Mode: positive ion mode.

{"SpectrumId": 1, "Z": "1+", "PrecMz": 333.2421, "mz": [81.070, 85.065, 93.070, 95.086, 107.085, 109.101, 121.101, 135.117, 145.101, 147.117, 149.133, 159.117, 175.112, 197.133, 203.144, 209.131, 213.164, 215.143, 223.149, 239.179, 253.195, 255.210, 269.225, 271.205, 279.210, 297.220, 315.231, 333.242], "y": [10, 13, 12, 9, 17, 9, 9, 12, 10, 12, 16, 12, 5, 9, 8, 5, 5, 13, 9, 5, 19, 9, 5, 8, 30, 63, 54, 100], "label": ["C6H9+", "C5H9O+", "C7H9+", "C7H11+", "C8H11+", "C8H13+", "C9H13+", "C10H15+", "C11H13+", "C11H15+", "C11H17+", "C12H15+", "C12H15O+", "", "C14H19O+", "", "C16H21+", "C15H19O+", "", "C18H23+ (loss of C3H10O3)", "C19H25+ (loss of C2H8O3)", "C19H27+ (loss of C2H6O3)", "", "C19H27O+ (loss of C2H6O2)", "C21H27+ (loss of 3 H2O)", "C21H29O+ (loss of 2 H2O)", "C21H31O2+ (loss of H2O)", "precursor"]}
The ion is C21H33O3+. Likely class: Steroids and steroid derivatives. Eluted at 3.3 min.

{"SpectrumId": 2, "Z": "1+", "PrecMz": 295.0960, "mz": [107.049, 173.060, 179.085, 183.080, 197.096, 207.081, 210.067, 211.076, 221.096, 222.099, 225.091, 226.094, 239.107, 249.091, 250.094, 253.086, 254.088, 267.101, 268.105, 277.085, 295.096], "y": [2, 1, 1, 1, 1, 2, 1, 2, 11, 1, 13, 1, 2, 19, 1, 15, 1, 39, 4, 8, 100], "label": ["C7H7O+", "", "", "", "", "C15H11O+ (loss of C3H4O3)", "", "C14H11O2+ (loss of C4H4O2)", "C16H13O+ (loss of C2H2O3)", "", "C15H13O2+ (loss of C3H2O2)", "", "C16H15O2+ (loss of C2O2)", "C17H13O2+ (loss of CH2O2)", "", "C16H13O3+ (loss of C2H2O)", "", "C17H15O3+ (loss of CO)", "", "C18H13O3+ (loss of H2O)", "precursor"]}
The ion is C18H15O4+. Eluted at 3.4 min.

{"SpectrumId": 3, "Z": "1+", "PrecMz": 299.1273, "mz": [67.925, 77.988, 107.049, 133.065, 145.065, 161.060, 170.829, 187.075, 205.089, 225.091, 239.106, 253.087, 259.002, 263.106, 264.112, 281.116, 282.122, 299.130], "y": [5, 5, 90, 42, 23, 29, 6, 41, 6, 7, 11, 26, 6, 86, 9, 100, 9, 11], "label": ["", "", "C7H7O+", "C9H9O+", "C10H9O+", "C10H9O2+", "", "C12H11O2+", "", "", "C16H15O2+ (loss of C2H4O2)", "", "", "C18H15O2+ (loss of 2 H2O)", "", "C18H17O3+ (loss of H2O)", "", "precursor"]}
Formula C18H18O4, ion [M+H]+. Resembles Enterolactone (O=C1OCC(Cc2cccc(O)c2)C1Cc1cccc(O)c1) but not peak for peak; possibly an isomer. Belongs to Lignans, neolignans and related compounds / Furanoid lignans. Eluted at 3.3 min.

{"SpectrumId": 4, "Z": "1+", "PrecMz": 156.0768, "mz": [56.965, 61.040, 68.997, 72.937, 86.035, 90.948, 96.044, 97.028, 98.032, 113.964, 114.055, 115.964, 128.045, 131.974, 139.050, 156.077], "y": [2, 8, 2, 7, 5, 3, 1, 62, 2, 10, 5, 3, 9, 4, 4, 100], "label": ["", "", "", "", "", "", "", "C5H5O2+ (loss of CH5N3)", "", "", "C5H8NO2+ (loss of CH2N2)", "", "C4H6N3O2+ (loss of C2H4)", "", "C6H7N2O2+ (loss of NH3)", "precursor"]}
Tentative composition C6H10N3O2+. Eluted at 3.3 min.

{"SpectrumId": 5, "Z": "1+", "PrecMz": 305.1860, "mz": [50.072, 62.029, 72.911, 74.014, 95.085, 124.075, 138.091, 166.087, 180.102, 245.164, 305.182], "y": [3, 4, 4, 4, 7, 5, 24, 26, 100, 17, 6], "label": ["", "", "", "", "C7H11+", "C7H10NO+", "C8H12NO+", "C9H12NO2+", "C10H14NO2+", "C15H21N2O+ (loss of C2H4O2)", ""]}
The ion is C17H25N2O3+. Eluted at 3.5 min.

{"SpectrumId": 6, "Z": "1+", "PrecMz": 345.2426, "mz": [81.070, 93.070, 95.086, 105.070, 107.085, 119.086, 121.101, 133.101, 143.086, 145.101, 147.117, 157.101, 159.116, 161.133, 173.132, 185.132, 199.148, 213.164, 251.179, 253.195, 254.198, 271.205, 281.226, 291.210, 309.221, 327.231, 328.235, 345.242], "y": [6, 9, 3, 7, 20, 3, 3, 4, 3, 10, 4, 8, 12, 7, 8, 3, 4, 4, 7, 56, 4, 8, 4, 3, 10, 100, 11, 36], "label": ["C6H9+", "C7H9+", "", "C8H9+", "C8H11+", "", "", "", "", "C11H13+", "C11H15+", "C12H13+", "C12H15+", "C12H17+", "C13H17+", "", "C15H19+", "", "C19H23+ (loss of C3H10O3)", "C19H25+ (loss of C3H8O3)", "", "C19H27O+ (loss of C3H6O2)", "", "", "C22H29O+ (loss of 2 H2O)", "C22H31O2+ (loss of H2O)", "", "precursor"]}
The ion is C22H33O3+. Likely class: Steroids and steroid derivatives. Eluted at 3.3 min.
Candidates, with the chance of each: Vespertilin, CC1C(=O)OC2CC3C4CC=C5CC(O)CCC5(C)C4CCC3(C)C21 as [M+H]+, p=0.08; CC12CCC(O)CC1=CCC1C2CCC2(C)C1CCC21CCC(=O)O1 as [M+H]+, p=0.07; Dinoravicholic acid, CC(C(=O)O)C1C(O)CC2C3C(O)CC4CC(O)CCC4(C)C3CCC21C as [M+H-2H2O]+, p=0.07; Bisnorcholic acid, CC(C(=O)O)C1CCC2C3C(O)CC4CC(O)CCC4(C)C3CC(O)C12C as [M+H-2H2O]+, p=0.04; not listed, p=0.74

{"SpectrumId": 7, "Z": "1+", "PrecMz": 271.2057, "mz": [51.998, 67.054, 105.070, 121.102, 133.101, 135.117, 143.086, 144.082, 159.117, 161.133, 163.112, 253.195, 271.206], "y": [5, 7, 6, 5, 6, 6, 7, 6, 13, 6, 6, 53, 100], "label": ["", "C5H7+", "C8H9+", "C9H13+", "C10H13+", "C10H15+", "C11H11+", "", "C12H15+", "C12H17+", "C11H15O+", "C19H25+ (loss of H2O)", "precursor"]}
The ion is C19H27O+. Likely class: Steroids and steroid derivatives. Eluted at 3.4 min.

{"SpectrumId": 8, "Z": "1+", "PrecMz": 297.2209, "mz": [81.070, 85.065, 95.086, 105.070, 107.085, 109.101, 121.101, 131.086, 143.085, 145.101, 157.101, 159.117, 171.117, 183.117, 185.132, 197.133, 199.147, 209.132, 215.143, 223.149, 229.158, 232.929, 239.179, 241.159, 251.180, 253.195, 279.210, 297.221], "y": [5, 32, 7, 6, 7, 5, 5, 6, 6, 9, 12, 13, 5, 6, 6, 9, 5, 7, 11, 17, 6, 6, 9, 8, 5, 8, 28, 100], "label": ["C6H9+", "C5H9O+", "C7H11+", "C8H9+", "C8H11+", "C8H13+", "C9H13+", "C10H11+", "C11H11+", "C11H13+", "C12H13+", "C12H15+", "C13H15+", "C14H15+", "C14H17+", "C15H17+", "C15H19+ (loss of C6H10O)", "C16H17+ (loss of C5H12O)", "C15H19O+ (loss of C6H10)", "C17H19+ (loss of C4H10O)", "C16H21O+ (loss of C5H8)", "", "C18H23+ (loss of C3H6O)", "C17H21O+ (loss of C4H8)", "C19H23+ (loss of C2H6O)", "C19H25+ (loss of C2H4O)", "C21H27+ (loss of H2O)", "precursor"]}
The ion is C21H29O+. Likely class: Steroids and steroid derivatives. Eluted at 3.3 min.

{"SpectrumId": 9, "Z": "1+", "PrecMz": 180.1018, "mz": [56.965, 97.991, 107.073, 110.096, 116.002, 116.972, 120.081, 121.089, 134.012, 134.096, 135.104, 136.112, 138.091, 162.091, 175.027, 180.102], "y": [8, 3, 1, 3, 2, 2, 14, 10, 1, 2, 1, 4, 16, 6, 1, 100], "label": ["", "", "", "C7H12N+ (loss of C3H2O2)", "", "", "C8H10N+ (loss of C2H4O2)", "C8H11N+•", "", "C9H12N+ (loss of CH2O2)", "", "C9H14N+ (loss of CO2)", "C8H12NO+ (loss of C2H2O)", "C10H12NO+ (loss of H2O)", "", "precursor"]}
The ion is C10H14NO2+. Eluted at 3.3 min.

{"SpectrumId": 10, "Z": "1+", "PrecMz": 313.1065, "mz": [197.096, 207.081, 210.066, 211.075, 221.096, 225.091, 226.095, 239.107, 249.091, 250.094, 253.086, 254.089, 267.101, 268.104, 271.097, 277.086, 295.096, 296.099, 313.106], "y": [2, 6, 2, 7, 10, 34, 3, 6, 20, 3, 77, 9, 46, 5, 6, 9, 100, 11, 80], "label": ["", "C15H11O+", "", "C14H11O2+", "C16H13O+ (loss of C2H4O4)", "C15H13O2+ (loss of C3H4O3)", "", "C16H15O2+ (loss of C2H2O3)", "C17H13O2+ (loss of CH2O2 + H2O)", "", "C16H13O3+ (loss of C2H4O2)", "", "C17H15O3+ (loss of CH2O2)", "", "C16H15O4+ (loss of C2H2O)", "C18H13O3+ (loss of 2 H2O)", "C18H15O4+ (loss of H2O)", "", "precursor"]}
Likely formula C18H16O5 ([M+H]+, ion C18H17O5+). Eluted at 3.4 min.

{"SpectrumId": 11, "Z": "1+", "PrecMz": 755.4703, "mz": [371.219, 389.230, 390.234], "y": [11, 100, 13], "label": ["C21H32NaO4+", "C21H34NaO5+", ""]}
The ion is C42H68NaO10+. Likely class: Fatty Acyls. Eluted at 3.3 min.

{"SpectrumId": 12, "Z": "1+", "PrecMz": 315.2317, "mz": [81.070, 85.065, 95.085, 107.085, 109.101, 119.086, 145.101, 147.117, 157.101, 159.117, 163.112, 175.112, 185.132, 189.127, 195.116, 197.132, 209.132, 215.143, 223.148, 241.158, 251.179, 253.194, 255.211, 269.190, 279.210, 297.221, 298.223, 315.231], "y": [7, 13, 6, 10, 7, 6, 12, 9, 8, 11, 9, 6, 6, 6, 10, 6, 7, 7, 14, 7, 24, 8, 7, 9, 18, 47, 7, 100], "label": ["C6H9+", "C5H9O+", "C7H11+", "C8H11+", "C8H13+", "C9H11+", "C11H13+", "C11H15+", "C12H13+", "C12H15+", "C11H15O+", "C12H15O+", "C14H17+", "C13H17O+", "", "C15H17+", "", "C15H19O+", "", "C17H21O+ (loss of C4H10O)", "C19H23+ (loss of C2H8O2)", "C19H25+ (loss of C2H6O2)", "C19H27+ (loss of C2H4O2)", "C19H25O+ (loss of C2H6O)", "C21H27+ (loss of 2 H2O)", "C21H29O+ (loss of H2O)", "", "precursor"]}
The ion is C21H31O2+. Likely class: Steroids and steroid derivatives. Eluted at 3.3 min.

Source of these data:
Species: Rattus
Acquired on: Q Exactive
Preparation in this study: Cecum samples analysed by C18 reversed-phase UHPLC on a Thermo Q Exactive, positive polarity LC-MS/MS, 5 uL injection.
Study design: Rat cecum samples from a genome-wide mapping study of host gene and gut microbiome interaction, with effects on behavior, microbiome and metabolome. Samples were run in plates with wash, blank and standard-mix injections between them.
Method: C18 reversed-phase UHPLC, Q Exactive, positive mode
Material: cecum
Data set: SEED - Rat Cecum
Tags: SEED, CMI, rat, cecum
MassIVE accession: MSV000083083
